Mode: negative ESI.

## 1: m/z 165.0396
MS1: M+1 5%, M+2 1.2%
165.040 999 precursor
105.018 529 C3H5O4- (C2H4O2 lost)
75.007 503 C2H3O3- (C3H6O3 lost)
87.008 478 C3H3O3- (C2H6O3 lost)
129.018 115 C5H5O4- (2 H2O lost)
147.029 102 C5H7O5- (H2O lost)
99.008 95 C4H3O3- (CH6O3 lost)
59.013 41 C2H3O2-
71.013 35 C3H3O2- (C2H6O4 lost)
101.023 27 C4H5O3- (CH2O2 + H2O lost)
Result: Ion formula C5H9O6-; adduct and structure open. Likely class: Organooxygen compounds. Elutes at 9.5 min. Collision energy 30.

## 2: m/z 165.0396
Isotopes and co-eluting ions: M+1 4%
165.040 999 precursor
75.008 907 C2H3O3- (C3H6O3 lost)
87.008 264 C3H3O3- (C2H6O3 lost)
105.018 248 C3H5O4- (C2H4O2 lost)
129.018 185 C5H5O4- (2 H2O lost)
147.029 78 C5H7O5- (H2O lost)
99.008 58 C4H3O3- (CH6O3 lost)
59.013 47 C2H3O2-
71.013 40 C3H3O2- (C2H6O4 lost)
55.018 32
Result: Ion formula C5H9O6-; adduct and structure open. Likely class: Organooxygen compounds. Elutes at 9.2 min. Collision energy 30.

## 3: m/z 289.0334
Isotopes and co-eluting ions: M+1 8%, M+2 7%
96.968 999 H2O4P-
78.958 153 O3P-
289.033 140 precursor
199.001 109 C4H8O7P- (C3H6O3 lost)
138.980 51 C2H4O5P-
133.013 46 C4H5O5-
168.990 11
Result: Likely formula C7H15O10P ([M-H]-, ion C7H14O10P-). Elutes at 9.7 min. Collision energy 30.
Possible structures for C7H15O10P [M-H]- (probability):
  O=CC(O)C(O)C(O)C(O)C(O)COP(=O)(O)O 11%
  O=P(O)(O)OCC1OC(O)(CO)C(O)C(O)C1O 6%
  not listed 83%

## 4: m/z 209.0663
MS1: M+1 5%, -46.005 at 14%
209.066 999 precursor
85.028 524 C4H5O2-
129.018 464 C5H5O4- (C2H8O3 lost)
87.008 302 C3H3O3-
75.008 148 C2H3O3-
165.040 136 C5H9O6- (C2H4O lost)
59.013 133 C2H3O2-
57.033 123 C3H5O-
72.992 112 C2HO3-
159.029 98 C6H7O5- (CH6O2 lost)
Result: Ion formula C7H13O7-; adduct and structure open. Elutes at 9.2 min. Collision energy 30.

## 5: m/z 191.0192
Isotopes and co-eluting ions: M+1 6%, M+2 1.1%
111.008 999 C5H3O3- (CH4O4 lost)
85.028 281 C4H5O2-
87.008 280 C3H3O3-
191.019 196 precursor
173.009 118 C6H5O6- (H2O lost)
129.018 110 C5H5O4- (CH2O3 lost)
154.998 76
117.018 66
57.033 39 C3H5O-
72.992 39
Result: Neutral formula C6H8O7 ([M-H]-); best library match Citric acid, SMILES C(=O)(O)CC(O)(CC(=O)O)C(=O)O. Alternative with the same formula: Isocitric acid (O=C(O)CC(C(=O)O)C(O)C(=O)O). Elutes at 9.8 min. Collision energy 30.

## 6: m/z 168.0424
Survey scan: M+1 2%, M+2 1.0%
78.958 999 O3P- (C4H11NO lost)
168.043 73 precursor
151.051 18
Result: Likely formula C4H12NO4P ([M-H]-, ion C4H11NO4P-). Elutes at 9.4 min. Collision energy 30.
Possible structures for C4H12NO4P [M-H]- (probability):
  Demanyl phosphate, CN(C)CCOP(=O)(O)O 41%
  (2-amino-2-methylpropyl) dihydrogen phosphate, CC(C)(N)COP(=O)(O)O 6%
  not listed 53%

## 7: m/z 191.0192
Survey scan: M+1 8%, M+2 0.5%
111.008 999 C5H3O3- (CH4O4 lost)
87.008 352 C3H3O3-
85.028 282 C4H5O2-
191.019 171 precursor
129.018 92 C5H5O4- (CH2O3 lost)
173.008 70 C6H5O6- (H2O lost)
57.033 46 C3H5O-
154.998 45
59.012 41
117.018 39
Result: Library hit: Citric acid; C6H8O7; [M-H]-; O=C(O)CC(O)(CC(=O)O)C(=O)O. Elutes at 9.2 min. Collision energy 30.

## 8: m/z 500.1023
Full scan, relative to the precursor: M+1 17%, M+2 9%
304.061 999
128.034 215 C5H6NO3-
272.089 132
175.018 115
143.045 75 C5H7N2O3-
500.103 73 precursor
105.996 71 C2H4NO2S-
74.990 68 C2H3OS-
197.056 63 C8H9N2O4-
179.045 61 C8H7N2O3-
Result: Likely formula C16H27N3O11S2 ([M-H]-, ion C16H26N3O11S2-). Elutes at 9.8 min. Collision energy 30.
Possible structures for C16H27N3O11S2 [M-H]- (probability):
  NC(CCC(=O)NC(CSSC1OC(CO)C(O)C(O)C1O)C(=O)NCC(=O)O)C(=O)O (in silico) 23%
  not listed 77%

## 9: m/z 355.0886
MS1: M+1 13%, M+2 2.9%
113.023 999 C5H5O3-
175.024 812 C6H7O6-
131.034 704 C5H7O4-
73.028 619 C3H5O2-
72.992 472 C2HO3-
85.028 408 C4H5O2-
157.013 260 C6H5O5-
101.023 199 C4H5O3-
71.013 152 C3H3O2-
129.018 148 C5H5O4-
Result: Likely formula C12H20O12 ([M-H]-, ion C12H19O12-). Elutes at 9.8 min. Collision energy 30.

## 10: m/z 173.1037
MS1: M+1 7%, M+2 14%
131.082 999 C5H11N2O2- (CH2N2 lost)
173.104 121 precursor
156.077 49 C6H10N3O2- (NH3 lost)
114.055 16
131.105 14
Result: Arginine, NC(N)=NCCCC(N)C(=O)O; C6H14N4O2, [M-H]-. No standard was run. Likely class: Carboxylic acids and derivatives. Elutes at 9.4 min. Collision energy 30.
Possible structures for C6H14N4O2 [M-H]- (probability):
  Arginine, NC(N)=NCCCC(N)C(=O)O 92%
  not listed 8%

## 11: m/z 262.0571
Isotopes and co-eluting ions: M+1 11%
262.057 999 precursor
175.024 820 C6H7O6- (C3H5NO2 lost)
115.003 637 C4H3O4-
174.016 229
71.013 130 C3H3O2-
87.007 106 C3H3O3-
96.044 102 C5H6NO-
59.012 92 C2H3O2-
85.028 65 C4H5O2-
202.035 51 C7H8NO6- (C2H4O2 lost)
Result: Likely formula C9H13NO8 ([M-H]-, ion C9H12NO8-). Elutes at 9.2 min. Collision energy 30.
Possible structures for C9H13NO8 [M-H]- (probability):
  CC(NOC1=C(O)C(=O)OC1C(O)CO)C(=O)O (in silico) 6%
  NC(COC1=C(O)C(=O)OC1C(O)CO)C(=O)O (in silico) 5%
  not listed 89%

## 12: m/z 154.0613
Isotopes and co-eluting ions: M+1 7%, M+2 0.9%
154.061 999 precursor
137.035 291 C6H5N2O2- (NH3 lost)
93.045 290 C5H5N2- (CH3NO2 lost)
110.071 109 C5H8N3- (CO2 lost)
136.051 65 C6H6N3O- (H2O lost)
108.056 49 C5H6N3- (CH2O2 lost)
72.008 45 C2H2NO2- (C4H6N2 lost)
81.045 37 C4H5N2- (*Cc1cnc[nH]1)
109.040 31 C5H5N2O- (CH3NO lost)
80.037 20
Result: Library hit: histidine; C6H9N3O2; [M-H]-; NC(Cc1cnc[nH]1)C(=O)O. Elutes at 9.3 min. Collision energy 30.

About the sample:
Sample origin: Arabidopsis thaliana
Acquired on: Thermo Q Exactive HF hybrid Orbitrap
Preparation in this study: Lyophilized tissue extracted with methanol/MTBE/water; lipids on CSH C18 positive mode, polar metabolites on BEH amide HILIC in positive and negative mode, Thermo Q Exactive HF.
Method: HILIC amide, negative mode
Material: plant tissue
Project: Arabidopsis Nit1 knockout metabolomics
Accession: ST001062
